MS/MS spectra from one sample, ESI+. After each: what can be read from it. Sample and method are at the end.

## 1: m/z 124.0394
53.0390 3
56.0499 5
57.0339 4
78.0340 2
80.0496 100 C5H6N+ (CO2 lost)
81.0530 6
83.0605 27
84.0445 29
96.0445 38 C5H6NO+ (CO lost)
106.0288 4
107.0605 6
124.0395 57 C6H6NO2+ precursor
Interpretation: Ion formula C6H6NO2+; adduct and structure open. Likely class: Pyridines and derivatives. Confidence 1.00. Eluted at 414 s.

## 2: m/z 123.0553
53.0390 2 C4H5+ (C2H2N2O lost)
56.0499 17
57.0339 12
74.0601 2
78.0339 3 C5H4N+ (CH3NO lost)
80.0496 83 C5H6N+ (HNCO lost)
81.0529 4
83.0604 10
84.0445 3
96.0445 30 C5H6NO+ (HCN lost)
104.0707 4
106.0288 3 C6H4NO+ (NH3 lost)
107.0605 2
123.0554 100 C6H7N2O+ precursor
Interpretation: [M+H]+ of C6H6N2O. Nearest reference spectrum Nicotinamide, O=C(N)c1cccnc1; the fit is partial, so an isomer is as likely. Alternative with the same formula: Isonicotinamide (NC(=O)c1ccncc1). Class: Organoheterocyclic compounds > Pyridines and derivatives. Eluted at 414 s.

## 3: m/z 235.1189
70.0652 30 C4H8N+ pyrrolinium (proline/pyrrolidine immonium)
81.0448 6 C4H5N2+
82.0526 22
83.0604 12 C4H7N2+
93.0448 7 C5H5N2+
95.0604 2 C5H7N2+
110.0714 100 C5H8N3+ histidine immonium
111.0747 5
121.0397 3 C6H5N2O+
162.1027 5 C9H12N3+ (C2H3NO2 lost)
Interpretation: Putatively Cyclo(his-pro) (C11H14N4O2, [M+H]+): O=C1NC(Cc2cnc[nH]2)C(=O)N2CCCC12. Belongs to Organic acids and derivatives > Carboxylic acids and derivatives. Eluted at 414 s.

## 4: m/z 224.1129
55.0546 25 C4H7+
56.0498 29
57.0338 18 C3H5O+
57.0702 41 C4H9+
67.0544 16 C5H7+
69.0336 100 C4H5O+
71.0492 10 C4H7O+
73.0285 17 C3H5O2+
75.0441 36 C3H7O2+
81.0336 17 C5H5O+
83.0492 51 C5H7O+
85.0284 28 C4H5O2+
89.0597 32 C4H9O2+
95.0492 11 C6H7O+
99.0441 17 C5H7O2+
111.0440 11 C6H7O2+
115.0390 9 C5H7O3+
159.0653 11 C7H11O4+ (CH7NO2 lost)
Interpretation: Ion formula C8H18NO6+; adduct and structure open. Confidence 0.99. Eluted at 415 s.

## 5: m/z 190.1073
56.0498 9 C3H6N+
59.0495 3
66.0340 21 C4H4N+
70.0652 37 C4H8N+
71.0686 2
72.0809 3
73.0286 2
81.0700 2
88.0216 4
98.0601 100 C5H8NO+ (C3H8O3 lost)
98.0965 5 C6H12N+ (C2H4O4 lost)
99.0634 5
106.9047 4
107.0604 48
108.0638 3
108.9044 5
116.0707 20 C5H10NO2+ (C3H6O2 lost)
148.0870 3
Interpretation: Ion formula C8H16NO4+; adduct and structure open. Likely class: Carboxylic acids and derivatives. Confidence 1.00. Eluted at 423 s.

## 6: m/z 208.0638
55.0546 2
56.0499 18 C3H6N+
57.0702 6 C4H9+
68.0497 18 C4H6N+
74.0237 19 C2H4NO2+
74.0601 4 C3H8NO+
75.0264 2
89.0597 2
98.0601 100 C5H8NO+
99.0635 6
102.0551 6 C4H8NO2+
144.0657 13 C6H10NO3+ (CH4OS lost)
Interpretation: Ion C7H14NO4S+, likely [M+H]+ of C7H13NO4S; structure open. Likely class: Carboxylic acids and derivatives. Confidence 0.95. Eluted at 426 s.
Structure candidates for C7H13NO4S [M+H]+, most likely first: N-Acetylmethionine sulfoxide, CC(=O)NC(CCS(C)=O)C(=O)O: 55% | none of these: 45%

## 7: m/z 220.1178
55.0546 9 C4H7+
57.0702 34 C4H9+
59.0495 21 C3H7O+
67.0544 43 C5H7+
69.0700 15 C5H9+
70.0289 57 C3H4NO+
72.0445 45 C3H6NO+
73.0285 12 C3H5O2+
74.0237 11 C2H4NO2+
85.0648 31 C5H9O+
90.0550 100 C3H8NO2+
95.0492 32 C6H7O+
96.0808 15 C6H10N+
98.0237 41 C4H4NO2+
116.0343 22 C4H6NO3+
124.0758 49 C7H10NO+ (C2H8O4 lost)
130.0653 10
132.0444 9
Interpretation: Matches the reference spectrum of pantothenic acid. Formula C9H17NO5, ion [M+H]+, structure CC(C)(CO)C(O)C(=O)NCCC(=O)O. Class: Organooxygen compounds. Eluted at 428 s.

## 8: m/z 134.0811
56.0499 3
57.0339 3
64.9275 2
68.0496 4 C4H6N+ (CH6O3 lost)
70.0653 100 C4H8N+ (CH2O2 + H2O lost)
71.0686 5
72.0445 28 C3H6NO+ (C2H6O2 lost)
86.0601 3
88.0758 57 C4H10NO+ (CH2O2 lost)
89.0791 3
106.0864 17 C4H12NO2+ (CO lost)
116.0707 26 C5H10NO2+ (H2O lost)
Interpretation: [M+H]+ of C5H11NO3: N,N-Bis(2-hydroxyethyl)formamide, O=CN(CCO)CCO, or an isomer much like it. Likely class: Carboxylic acids and derivatives. Confidence 0.95. Eluted at 435 s.
Structure candidates for C5H11NO3 [M+H]+, most likely first: N,N-Bis(2-hydroxyethyl)formamide, O=CN(CCO)CCO: 29% | none of these: 71%

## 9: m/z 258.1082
55.0182 6 C3H3O+
57.0339 11 C3H5O+
61.0287 3
69.0336 9 C4H5O+
71.0129 5 C3H3O2+
73.0285 5 C3H5O2+
81.0449 9 C4H5N2+
84.0557 22 C3H6N3+
85.0285 6 C4H5O2+
108.0557 92 C5H6N3+
109.0400 3
109.0590 5
126.0663 100 C5H8N3O+
127.0697 6
128.0455 2
Interpretation: Ion C10H16N3O5+, likely [M+H]+ of C10H15N3O5; structure open. Likely class: Organooxygen compounds. Confidence 0.99. Eluted at 442 s.
Structure candidates for C10H15N3O5 [M+H]+, most likely first: CC(=O)c1ncn(C2OC(CO)C(O)C2O)c1N (in silico): 15% | CC(=O)c1c[nH]c(=N)n1C1OC(CO)C(O)C1O (in silico): 3% | none of these: 82%

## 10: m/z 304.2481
53.0026 3
55.0546 15 C4H7+
57.0703 2
58.0655 11
69.0700 100 C5H9+
70.0734 6
83.0856 3
91.0543 38 C7H7+
92.0578 3
111.1169 6 C8H15+
Interpretation: Ion formula C16H34NO4+; adduct and structure open. Likely class: Carboxylic acids and derivatives. Confidence 1.00. Eluted at 461 s.

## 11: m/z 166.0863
57.0338 3
79.0543 3 C6H7+ (C3H5NO2 lost)
83.0605 2
91.0544 3 C7H7+ benzyl/tropylium
93.0700 7 C7H9+ (C2H3NO2 lost)
103.0543 32 C8H7+ (CH5NO2 lost)
104.0576 2
107.0492 3 C7H7O+ (C2H5NO lost)
107.0605 5
120.0809 100 C8H10N+ phenylalanine immonium
121.0842 9
124.0871 18
Interpretation: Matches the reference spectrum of Phenylalanine. Formula C9H11NO2, ion [M+H]+, structure NC(Cc1ccccc1)C(=O)O. (Carboxylic acids and derivatives). Eluted at 483 s.

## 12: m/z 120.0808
53.0390 6 C4H5+ (C4H5N lost)
56.0499 19 C3H6N+ (C5H4 lost)
57.0339 12
58.0655 15
59.0733 13
74.0601 5
91.0544 13 C7H7+ (CH3N lost)
93.0700 13 C7H9+ (HCN lost)
103.0544 100 C8H7+ (NH3 lost)
104.0578 8
104.0707 4
118.0864 20
120.0809 72 C8H10N+ precursor
Interpretation: Ion formula C8H10N+; adduct and structure open. Confidence 0.96. Eluted at 491 s.

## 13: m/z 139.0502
56.9652 11
58.0655 12
66.0340 8 C4H4N+ (C2H3NO2 lost)
68.0497 9 C4H6N+ (C2HNO2 lost)
71.0605 5
81.0448 53 C4H5N2+ (C2H2O2 lost)
85.0761 34
93.0449 82 C5H5N2+ (CH2O2 lost)
95.0605 22 C5H7N2+ (CO2 lost)
98.0714 9
111.0554 26 C5H7N2O+ (CO lost)
112.0870 42
121.0398 100 C6H5N2O+ (H2O lost)
122.0431 7
122.0715 6
137.0590 5
137.0652 13
139.0503 22 C6H7N2O2+ precursor
Interpretation: Ion C6H7N2O2+, likely [M+H]+ of C6H6N2O2; structure open. Confidence 0.99. Eluted at 493 s.
Structure candidates for C6H6N2O2 [M+H]+, most likely first: Urocanic acid, O=C(O)C=Cc1cnc[nH]1: 8% | 2-aminonicotinic acid, Nc1ncccc1C(=O)O: 5% | none of these: 87%

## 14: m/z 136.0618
55.0546 1
67.0293 1
71.0492 3
82.0400 1
83.0492 1
91.0542 1
92.0244 1 C4H2N3+ (CH4N2 lost)
94.0401 5 C4H4N3+ (CH2N2 lost)
109.0510 2 C4H5N4+ (HCN lost)
110.0350 1
112.0506 1
119.0353 18 C5H3N4+ (NH3 lost)
120.0387 1
136.0619 100 C5H6N5+ precursor
Interpretation: Ion formula C5H6N5+; adduct and structure open. Likely class: Imidazopyrimidines. Confidence 1.00. Eluted at 496 s.

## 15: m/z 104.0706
56.0498 11
57.0339 100 C3H5O+ (CH5NO lost)
58.0655 19
60.0447 3
60.0811 11
70.0653 8
75.0442 11 C3H7O2+ (CH3N lost)
86.0601 62 C4H8NO+ (H2O lost)
86.0965 20
88.0758 3
104.0707 29 C4H10NO2+ precursor
Interpretation: Formula C4H9NO2, ion [M+H]+. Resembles 3-aminoisobutanoic acid (CC(CN)C(=O)O) but not peak for peak; possibly an isomer. (Organic acids and derivatives / Carboxylic acids and derivatives). Eluted at 499 s.

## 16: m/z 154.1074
53.0026 3
55.0546 17 C4H7+ (CH9NO4 lost)
71.0492 100 C4H7O+ (CH9NO3 lost)
72.0526 4
83.0492 33 C5H7O+ (H9NO3 lost)
89.0597 5 C4H9O2+ (CH7NO2 lost)
101.0598 5 C5H9O2+ (2 H2O + NH3 lost)
119.0704 14 C5H11O3+ (H2O + NH3 lost)
137.0459 9
Interpretation: Ion C5H16NO4+, likely [M+NH4]+ of C5H12O4; structure open. Confidence 1.00. Eluted at 510 s.
Structure candidates for C5H12O4 [M+NH4]+, most likely first: Pentaerythritol, OCC(CO)(CO)CO: 41% | 2-Methylerythritol, CC(O)(CO)C(O)CO: 13% | 2-(hydroxymethyl)-2-methylpropane-1,1,3-triol, CC(CO)(CO)C(O)O: 5% | pentane-1,3,3,5-tetrol, OCCC(O)(O)CCO: 5% | none of these: 36%

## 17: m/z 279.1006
56.0499 58 C3H6N+
57.0702 3
61.0110 47 C2H5S+
65.0388 2
74.0237 3
74.0601 2
84.0445 100 C4H6NO+
85.0285 4
85.0479 4
87.0264 11 C4H7S+
102.0550 6 C4H8NO2+
104.0529 14 C4H10NS+
121.0286 6
122.0601 4 C7H8NO+
133.0319 12 C5H9O2S+
149.0236 24 C8H5O3+
168.0654 4 C8H10NO3+
Interpretation: Tentative: gamma-Glutamylmethionine (C10H18N2O5S, [M+H]+), CSCCC(NC(=O)CCC(N)C(=O)O)C(=O)O, or a close isomer. Belongs to Organic acids and derivatives > Carboxylic acids and derivatives. Eluted at 517 s.

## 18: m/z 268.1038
55.0183 3 C3H3O+
57.0339 5 C3H5O+
69.0337 3 C4H5O+
71.0129 3 C3H3O2+
85.0286 2
94.0401 4 C4H4N3+
98.9843 17
110.0350 5
119.0354 6 C5H3N4+
136.0619 100 C5H6N5+
137.0459 82 C5H5N4O+
Interpretation: Level 3: C10H13N5O4 | [M+H]+ | Adenosine or isomer | Nc1ncnc2c1ncn2C1OC(CO)C(O)C1O. Compound class: Nucleosides, nucleotides, and analogues > Purine nucleosides. Eluted at 520 s.

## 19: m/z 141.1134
54.0342 6 C3H4N+ (C3H9N3 lost)
58.0655 17 C3H8N+ (C3H5N3 lost)
71.0605 8 C3H7N2+ (C3H6N2 lost)
81.0448 100 C4H5N2+ (C2H8N2 lost)
82.0481 6
85.0761 61 C4H9N2+ (C2H4N2 lost)
86.0795 3
96.0445 2
98.0714 14 C4H8N3+ (C2H5N lost)
112.0870 76 C5H10N3+ (CH3N lost)
113.0904 5
122.0714 9
141.1136 28 C6H13N4+ precursor
Interpretation: Ion formula C6H13N4+; adduct and structure open. Confidence 1.00. Eluted at 522 s.
Structure candidates for C6H12N4 [M+H]+, most likely first: Methenamine, C1N2CN3CN1CN(C2)C3: 16% | 1,3,5,7-tetrazatricyclo[5.1.1.13,5]decane, C1N2CN1CN1CN(C1)C2: 8% | 1,3,5-triazatricyclo[3.3.1.03,7]nonan-7-amine, NC12CN3CN(CN1C3)C2: 3% | none of these: 73%

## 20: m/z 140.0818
54.0342 5 C3H4N+ (C3H6N2O lost)
56.9651 5
58.0655 8 C3H8N+ (C3H2N2O lost)
71.0605 4 C3H7N2+ (C3H3NO lost)
74.0965 3
81.0448 100 C4H5N2+ (C2H5NO lost)
82.0481 5
85.0761 26 C4H9N2+ (C2HNO lost)
93.0448 5 C5H5N2+ (CH5NO lost)
98.0713 6 C4H8N3+ (C2H2O lost)
111.0554 7 C5H7N2O+ (CH3N lost)
112.0870 34 C5H10N3+ (CO lost)
121.0397 4
122.0713 9 C6H8N3+ (H2O lost)
140.0819 7 C6H10N3O+ precursor
Interpretation: Ion formula C6H10N3O+; adduct and structure open. Confidence 0.99. Eluted at 526 s.

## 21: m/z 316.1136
55.0183 7 C3H3O+
57.0339 7 C3H5O+
69.0336 5 C4H5O+
72.0809 6 C4H10N+
73.0285 4 C3H5O2+
84.0557 29 C3H6N3+
85.0285 6 C4H5O2+
90.0915 5 C4H12NO+
110.0350 10 C4H4N3O+
110.0715 5 C5H8N3+
123.0112 5
128.0456 100 C4H6N3O2+
129.0489 3
138.0663 74 C6H8N3O+
139.0695 4
166.0613 46 C7H8N3O2+
167.0646 4
212.0954 6
Interpretation: Ion C12H18N3O7+, likely [M+H]+ of C12H17N3O7; structure open. Confidence 0.95. Eluted at 529 s.

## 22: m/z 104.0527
56.0498 33 C3H6N+ (CH4S lost)
57.0338 20
58.0654 4
60.0811 3
61.0109 100 C2H5S+ (C2H5N lost)
62.0142 3
70.0652 4
86.0601 11
86.0964 5
88.0757 2
Interpretation: Ion C4H10NS+, likely [M+H]+ of C4H9NS; structure open. Confidence 0.96. Eluted at 533 s.
Structure candidates for C4H9NS [M+H]+, most likely first: N-(methylsulfanylmethyl)ethenamine, C=CNCSC: 14% | 1-(methylsulfanylmethyl)aziridine, CSCN1CC1: 14% | CSCCC=N (in silico): 7% | none of these: 65%

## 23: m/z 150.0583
56.0499 100 C3H6N+ (C2H6O2S lost)
57.0532 3
61.0110 98 C2H5S+ (C3H7NO2 lost)
62.0143 3
74.0237 10 C2H4NO2+ (C3H8S lost)
74.0601 5 C3H8NO+ (C2H4OS lost)
84.0445 4 C4H6NO+ (CH6OS lost)
85.0285 3 C4H5O2+ (CH7NS lost)
87.0264 13 C4H7S+ (CH5NO2 lost)
102.0551 8 C4H8NO2+ (CH4S lost)
104.0529 10 C4H10NS+ (CH2O2 lost)
133.0319 6 C5H9O2S+ (NH3 lost)
Interpretation: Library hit: Methionine; C5H11NO2S; [M+H]+; OC(=O)C(N)CCSC. Compound class: Organic acids and derivatives / Carboxylic acids and derivatives. Eluted at 537 s.

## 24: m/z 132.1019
57.0702 4 C4H9+ (C2H5NO2 lost)
58.9953 4
61.0110 19
69.0701 42 C5H9+ (CH5NO2 lost)
70.0653 4
70.0733 3
72.0808 5 C4H10N+ (C2H4O2 lost)
74.0965 4
84.0444 5 C4H6NO+ (C2H8O lost)
84.0809 6 C5H10N+ (CH4O2 lost)
86.0601 4
86.0965 100 C5H12N+ (CH2O2 lost)
87.0264 17
87.0999 6
88.0216 4
Interpretation: Ion C6H14NO2+, likely [M+H]+ of C6H13NO2; structure open. Confidence 0.93. Eluted at 540 s.
Structure candidates for C6H13NO2 [M+H]+, most likely first: Isoleucine, CCC(C)C(N)C(=O)O: 7% | Leucine, CC(C)CC(N)C(=O)O: 3% | none of these: 90%

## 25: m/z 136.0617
71.0491 2
91.0543 3
92.0576 1
94.0401 6 C4H4N3+ (CH2N2 lost)
109.0510 2 C4H5N4+ (HCN lost)
110.0347 1
112.0507 1
119.0353 19 C5H3N4+ (NH3 lost)
136.0619 100 C5H6N5+ precursor
Interpretation: Ion formula C5H6N5+; adduct and structure open. Likely class: Imidazopyrimidines. Confidence 1.00. Eluted at 551 s.

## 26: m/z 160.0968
55.0546 13 C4H7+
56.0499 5 C3H6N+
58.0655 20 C3H8N+
61.0399 4
70.0653 20 C4H8N+ (C3H6O3 lost)
72.0445 47 C3H6NO+ (C4H8O2 lost)
72.0809 36 C4H10N+ (C3H4O3 lost)
74.0238 4 C2H4NO2+ (C5H10O lost)
88.0758 75 C4H10NO+ (C3H4O2 lost)
89.0790 2
96.0444 2
98.0601 55 C5H8NO+ (C2H6O2 lost)
102.0551 7 C4H8NO2+ (C3H6O lost)
114.0663 20
120.0323 5
144.0654 2
158.0965 2
160.0969 100 C7H14NO3+ precursor
Interpretation: Ion C7H14NO3+, likely [M+H]+ of C7H13NO3; structure open. Confidence 0.73. Eluted at 561 s.

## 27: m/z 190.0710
56.0499 5 C3H6N+
66.0341 6
70.0653 8
72.0808 3
73.0285 2
84.0445 100 C4H6NO+
84.0809 36
85.0479 4
85.0843 3
98.0602 16
102.0551 11 C4H8NO2+ (C3H4O3 lost)
107.0606 13
116.0708 4
130.0500 11 C5H8NO3+ (C2H4O2 lost)
Interpretation: [M+H]+ of C7H11NO5. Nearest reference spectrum N-acetyl-dl-glutamic acid, CC(=O)NC(CCC(=O)O)C(=O)O; the fit is partial, so an isomer is as likely. Class: Carboxylic acids and derivatives. Eluted at 564 s.

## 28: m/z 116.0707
55.0546 29 C4H7+ (CH3NO2 lost)
57.0577 3
58.0655 2
70.0653 51 C4H8N+ (CH2O2 lost)
71.0686 2
72.0809 100 C4H10N+ (CO2 lost)
116.0707 3 C5H10NO2+ precursor
Interpretation: Ion formula C5H10NO2+; adduct and structure open. Confidence 1.00. Eluted at 565 s.

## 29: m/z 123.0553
53.0390 2
56.0499 82 C3H6N+ (C3HNO lost)
57.0339 58 C3H5O+ (C3H2N2 lost)
58.0372 2
65.0059 3
68.0497 2
69.0337 5 C4H5O+ (C2H2N2 lost)
74.0601 8
78.0340 3
80.0496 80 C5H6N+ (HNCO lost)
81.0530 5
83.0605 4
96.0445 27 C5H6NO+ (HCN lost)
104.0707 19
106.0289 5 C6H4NO+ (NH3 lost)
123.0554 100 C6H7N2O+ precursor
Interpretation: Ion C6H7N2O+, likely [M+H]+ of C6H6N2O; structure open. Likely class: Pyridines and derivatives. Confidence 0.94. Eluted at 565 s.
Structure candidates for C6H6N2O [M+H]+, most likely first: Nicotinamide, NC(=O)c1cccnc1: 34% | 5H-imidazo[2,1-b][1,3]oxazine, C1=COc2nccn2C1: 6% | Isonicotinamide, NC(=O)c1ccncc1: 5% | none of these: 55%

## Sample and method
Source: Escherichia coli
MS platform: Exactive (Thermo Scientific)
Study: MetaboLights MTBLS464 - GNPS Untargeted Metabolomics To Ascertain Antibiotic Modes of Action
